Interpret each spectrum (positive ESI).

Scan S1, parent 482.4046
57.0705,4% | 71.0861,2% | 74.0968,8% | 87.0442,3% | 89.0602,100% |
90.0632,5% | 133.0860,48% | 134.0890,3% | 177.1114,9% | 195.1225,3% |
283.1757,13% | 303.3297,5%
C25H56NO7+; most likely C25H52O7 as [M+NH4]+. No structure assigned. Class: Organooxygen compounds. Elutes at 13.1 min.
Structure candidates for C25H52O7 [M+NH4]+, most likely first: CCCCCCCCCCCCCOCCOCCOCCOCCOCCOCCO, p=0.28; CCCCCCCCCCCC(C)OCCOCCOCCOCCOCCOCCO (in silico), p=0.06; not listed, p=0.66
Peaks: 57.0705 C4H9+; 283.1757 C12H27O7+

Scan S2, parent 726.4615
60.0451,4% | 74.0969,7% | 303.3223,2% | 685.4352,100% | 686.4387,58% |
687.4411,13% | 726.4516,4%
Unassigned. Elutes at 13.1 min.

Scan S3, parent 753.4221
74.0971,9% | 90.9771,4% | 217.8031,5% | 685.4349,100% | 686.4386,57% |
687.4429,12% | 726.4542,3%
No annotation. Elutes at 13.1 min.

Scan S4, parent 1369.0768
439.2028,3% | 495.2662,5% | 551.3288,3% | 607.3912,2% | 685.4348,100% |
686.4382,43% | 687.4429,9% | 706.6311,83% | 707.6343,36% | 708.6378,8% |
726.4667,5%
Not annotated. Elutes at 13.1 min.

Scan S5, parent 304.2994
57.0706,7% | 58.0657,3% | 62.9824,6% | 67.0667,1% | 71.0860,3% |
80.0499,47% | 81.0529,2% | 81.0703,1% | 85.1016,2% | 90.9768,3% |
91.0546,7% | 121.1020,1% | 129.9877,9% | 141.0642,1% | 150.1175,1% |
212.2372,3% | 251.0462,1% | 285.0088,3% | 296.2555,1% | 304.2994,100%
[M]+ of C21H38N: Cetylpyridinium, CCCCCCCCCCCCCCCC[n+]1ccccc1, or an isomer much like it. Class: Pyridines and derivatives. Elutes at 13.1 min.
Structure candidates for C21H38N [M]+, most likely first: Cetylpyridinium, CCCCCCCCCCCCCCCC[n+]1ccccc1, p=0.92; not listed, p=0.08
Peaks: 57.0706 C4H9+; 58.0657 C3H8N+; 71.0860 C5H11+; 80.0499 C5H6N+; 91.0546 C7H7+; 212.2372 C14H30N+ loss of C7H8; 304.2994 precursor

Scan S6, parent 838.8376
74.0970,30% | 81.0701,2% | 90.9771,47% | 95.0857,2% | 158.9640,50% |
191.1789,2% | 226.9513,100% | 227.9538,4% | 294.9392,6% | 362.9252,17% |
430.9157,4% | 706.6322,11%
Unassigned. Elutes at 13.2 min.

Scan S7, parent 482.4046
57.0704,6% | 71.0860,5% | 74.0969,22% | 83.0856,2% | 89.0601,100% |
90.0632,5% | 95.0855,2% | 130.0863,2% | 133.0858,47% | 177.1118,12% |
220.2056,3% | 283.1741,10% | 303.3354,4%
Composition C25H56NO7+; not identified further. Class: Organooxygen compounds. Elutes at 13.2 min.
Peaks: 57.0704 C4H9+; 71.0860 C5H11+

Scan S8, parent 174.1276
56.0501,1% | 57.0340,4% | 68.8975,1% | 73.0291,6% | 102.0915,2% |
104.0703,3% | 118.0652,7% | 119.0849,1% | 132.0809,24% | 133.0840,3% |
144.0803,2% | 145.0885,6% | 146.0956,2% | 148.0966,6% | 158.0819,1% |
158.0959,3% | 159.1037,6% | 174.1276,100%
C12H16N+; most likely C12H15N as [M+H]+. No structure assigned. Elutes at 13.2 min.
Structure candidates for C12H15N [M+H]+, most likely first: 2,2,4-Trimethyl-1,2-dihydroquinoline, CC1=CC(C)(C)Nc2ccccc21, p=0.43; not listed, p=0.57
Peaks: 56.0501 C3H6N+; 118.0652 C8H8N+ loss of C4H8; 119.0849 C9H11+ loss of C3H5N; 132.0809 C9H10N+ loss of C3H6; 144.0803 C10H10N+ loss of C2H6; 158.0959 C11H12N+ loss of CH4; 159.1037 C11H13N+•; 174.1276 precursor

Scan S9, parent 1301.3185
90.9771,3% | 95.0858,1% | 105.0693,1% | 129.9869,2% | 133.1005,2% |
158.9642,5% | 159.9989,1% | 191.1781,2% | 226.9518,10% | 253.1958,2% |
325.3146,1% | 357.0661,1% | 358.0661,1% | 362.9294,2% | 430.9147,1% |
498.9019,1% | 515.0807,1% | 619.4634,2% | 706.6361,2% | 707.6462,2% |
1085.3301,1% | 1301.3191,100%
Not annotated. Elutes at 13.2 min.

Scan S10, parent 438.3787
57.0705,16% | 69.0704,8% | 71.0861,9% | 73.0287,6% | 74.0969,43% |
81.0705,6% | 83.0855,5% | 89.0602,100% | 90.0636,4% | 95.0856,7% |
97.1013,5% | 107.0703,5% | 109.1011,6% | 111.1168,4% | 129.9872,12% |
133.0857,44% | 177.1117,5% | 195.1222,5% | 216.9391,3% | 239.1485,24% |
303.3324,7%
Composition C23H52NO6+; not identified further. Elutes at 13.2 min.
Peaks: 57.0705 C4H9+; 69.0704 C5H9+; 71.0861 C5H11+; 73.0287 C3H5O2+; 81.0705 C6H9+; 83.0855 C6H11+; 95.0856 C7H11+; 97.1013 C7H13+; 107.0703 C4H11O3+; 109.1011 C8H13+; 195.1222 C8H19O5+; 239.1485 C10H23O6+

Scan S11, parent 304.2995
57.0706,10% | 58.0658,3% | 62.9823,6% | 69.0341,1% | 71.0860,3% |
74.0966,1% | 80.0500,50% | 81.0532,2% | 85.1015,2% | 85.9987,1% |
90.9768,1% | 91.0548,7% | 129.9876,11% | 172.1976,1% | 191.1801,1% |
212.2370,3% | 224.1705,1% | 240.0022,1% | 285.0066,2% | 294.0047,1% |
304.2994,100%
[M]+ of C21H38N: Cetylpyridinium, CCCCCCCCCCCCCCCC[n+]1ccccc1, or an isomer much like it. Class: Pyridines and derivatives. Elutes at 13.2 min.
Structure candidates for C21H38N [M]+, most likely first: Cetylpyridinium, CCCCCCCCCCCCCCCC[n+]1ccccc1, p=0.93; not listed, p=0.07
Peaks: 57.0706 C4H9+; 58.0658 C3H8N+; 71.0860 C5H11+; 80.0500 C5H6N+; 91.0548 C7H7+; 212.2370 C14H30N+ loss of C7H8; 304.2994 precursor

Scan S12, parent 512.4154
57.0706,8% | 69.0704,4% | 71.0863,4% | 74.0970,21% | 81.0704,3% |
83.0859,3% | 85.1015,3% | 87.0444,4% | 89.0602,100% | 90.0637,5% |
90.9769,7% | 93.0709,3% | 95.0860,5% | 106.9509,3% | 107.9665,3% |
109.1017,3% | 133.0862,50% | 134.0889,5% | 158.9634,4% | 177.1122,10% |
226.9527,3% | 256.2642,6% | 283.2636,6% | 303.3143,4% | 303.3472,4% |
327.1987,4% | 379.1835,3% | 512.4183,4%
Composition C26H58NO8+; not identified further. Class: Organooxygen compounds. Elutes at 13.2 min.
Peaks: 57.0706 C4H9+; 71.0863 C5H11+; 87.0444 C4H7O2+; 89.0602 C4H9O2+; 95.0860 C7H11+; 177.1122 C8H17O4+; 256.2642 C16H34NO+; 512.4183 precursor

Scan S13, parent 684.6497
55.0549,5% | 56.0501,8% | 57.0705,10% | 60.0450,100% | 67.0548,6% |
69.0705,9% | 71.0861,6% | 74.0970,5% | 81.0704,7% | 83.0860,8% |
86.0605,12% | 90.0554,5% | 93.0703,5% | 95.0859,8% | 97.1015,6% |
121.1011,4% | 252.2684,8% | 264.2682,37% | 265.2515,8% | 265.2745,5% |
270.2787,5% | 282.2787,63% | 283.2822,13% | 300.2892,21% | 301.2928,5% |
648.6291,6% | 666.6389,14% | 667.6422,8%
C42H86NO5+; most likely C42H85NO5 as [M+H]+. No structure assigned. Class: Sphingolipids. Elutes at 13.2 min.
Peaks: 55.0549 C4H7+; 56.0501 C3H6N+; 57.0705 C4H9+; 60.0450 C2H6NO+; 67.0548 C5H7+; 69.0705 C5H9+; 71.0861 C5H11+; 74.0970 C4H12N+; 81.0704 C6H9+; 83.0860 C6H11+; 86.0605 C4H8NO+; 90.0554 C3H8NO2+; 93.0703 C7H9+; 95.0859 C7H11+; 97.1015 C7H13+; 252.2684 C17H34N+; 264.2682 C18H34N+; 270.2787 C17H36NO+; 282.2787 C18H36NO+; 300.2892 C18H38NO2+; 648.6291 C42H82NO3+ loss of 2 H2O; 666.6389 C42H84NO4+ loss of H2O

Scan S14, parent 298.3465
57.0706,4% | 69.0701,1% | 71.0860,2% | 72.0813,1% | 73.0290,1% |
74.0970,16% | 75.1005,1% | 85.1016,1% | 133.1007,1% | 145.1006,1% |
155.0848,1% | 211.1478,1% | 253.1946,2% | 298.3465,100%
Composition C20H44N+; not identified further. Class: Organonitrogen compounds. Elutes at 13.2 min.
Peaks: 57.0706 C4H9+; 71.0860 C5H11+; 72.0813 C4H10N+; 74.0970 C4H12N+; 85.1016 C6H13+; 298.3465 precursor

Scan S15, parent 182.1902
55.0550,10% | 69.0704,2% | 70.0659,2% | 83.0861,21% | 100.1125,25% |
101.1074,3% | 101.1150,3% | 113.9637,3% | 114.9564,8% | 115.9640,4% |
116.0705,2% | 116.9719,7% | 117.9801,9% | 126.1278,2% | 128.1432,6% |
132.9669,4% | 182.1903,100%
Composition C12H24N+; not identified further. Class: Organonitrogen compounds. Elutes at 13.3 min.
Peaks: 55.0550 C4H7+; 69.0704 C5H9+; 70.0659 C4H8N+; 83.0861 C6H11+ loss of C6H13N; 100.1125 C6H14N+ loss of C6H10; 126.1278 C8H16N+ loss of C4H8; 128.1432 C8H18N+ loss of C4H6; 182.1903 precursor

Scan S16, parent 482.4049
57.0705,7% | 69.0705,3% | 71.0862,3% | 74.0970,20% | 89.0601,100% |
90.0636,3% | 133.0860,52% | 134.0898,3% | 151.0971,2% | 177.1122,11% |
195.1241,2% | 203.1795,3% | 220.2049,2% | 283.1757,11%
Composition C25H56NO7+; not identified further. Class: Organooxygen compounds. Elutes at 13.3 min.
Peaks: 57.0705 C4H9+; 283.1757 C12H27O7+

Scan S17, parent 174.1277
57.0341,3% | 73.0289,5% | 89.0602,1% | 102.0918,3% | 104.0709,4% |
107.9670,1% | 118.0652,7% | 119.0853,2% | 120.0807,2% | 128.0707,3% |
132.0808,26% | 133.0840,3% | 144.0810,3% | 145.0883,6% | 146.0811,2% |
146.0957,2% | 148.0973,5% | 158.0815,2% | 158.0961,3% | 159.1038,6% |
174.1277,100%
C12H16N+; most likely C12H15N as [M+H]+. No structure assigned. Elutes at 13.3 min.
Structure candidates for C12H15N [M+H]+, most likely first: 2,2,4-Trimethyl-1,2-dihydroquinoline, CC1=CC(C)(C)Nc2ccccc21, p=0.43; not listed, p=0.57
Peaks: 118.0652 C8H8N+ loss of C4H8; 119.0853 C9H11+ loss of C3H5N; 120.0807 C8H10N+ loss of C4H6; 132.0808 C9H10N+ loss of C3H6; 144.0810 C10H10N+ loss of C2H6; 146.0957 C10H12N+ loss of C2H4; 158.0961 C11H12N+ loss of CH4; 159.1038 C11H13N+•; 174.1277 precursor

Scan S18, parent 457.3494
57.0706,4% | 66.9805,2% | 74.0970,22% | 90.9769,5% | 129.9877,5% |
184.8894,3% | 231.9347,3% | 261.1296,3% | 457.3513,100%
Unknown. Elutes at 13.3 min.

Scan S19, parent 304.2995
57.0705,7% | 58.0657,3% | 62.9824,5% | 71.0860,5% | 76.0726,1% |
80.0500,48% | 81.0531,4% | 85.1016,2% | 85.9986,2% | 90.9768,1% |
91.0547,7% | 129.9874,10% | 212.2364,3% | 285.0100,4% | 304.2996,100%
[M]+ of C21H38N: Cetylpyridinium, CCCCCCCCCCCCCCCC[n+]1ccccc1, or an isomer much like it. Class: Pyridines and derivatives. Elutes at 13.3 min.
Structure candidates for C21H38N [M]+, most likely first: Cetylpyridinium, CCCCCCCCCCCCCCCC[n+]1ccccc1, p=0.93; not listed, p=0.07
Peaks: 57.0705 C4H9+; 58.0657 C3H8N+; 71.0860 C5H11+; 80.0500 C5H6N+; 91.0547 C7H7+; 304.2996 precursor

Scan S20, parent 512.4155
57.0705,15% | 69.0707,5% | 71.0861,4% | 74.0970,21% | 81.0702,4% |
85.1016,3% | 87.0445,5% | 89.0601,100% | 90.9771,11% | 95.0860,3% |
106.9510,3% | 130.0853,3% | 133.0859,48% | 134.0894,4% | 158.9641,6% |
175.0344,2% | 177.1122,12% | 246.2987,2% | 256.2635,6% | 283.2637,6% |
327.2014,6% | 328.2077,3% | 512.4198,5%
Composition C26H58NO8+; not identified further. Class: Organooxygen compounds. Elutes at 13.3 min.
Peaks: 57.0705 C4H9+; 69.0707 C5H9+; 71.0861 C5H11+; 87.0445 C4H7O2+; 89.0601 C4H9O2+; 177.1122 C8H17O4+; 256.2635 C16H34NO+; 327.2014 C14H31O8+; 512.4198 precursor

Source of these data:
Source given for the study: environmental samples
Mass spectrometer: Q Exactive HF
Preparation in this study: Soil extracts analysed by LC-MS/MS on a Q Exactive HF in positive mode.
Setting: forest
Material: forest soil
Method: positive mode LC-MS/MS, Q Exactive HF
Dataset: Tuebingen Forest Soil Meta-Metabolome
Keywords: Soil, Meta-Metabolome
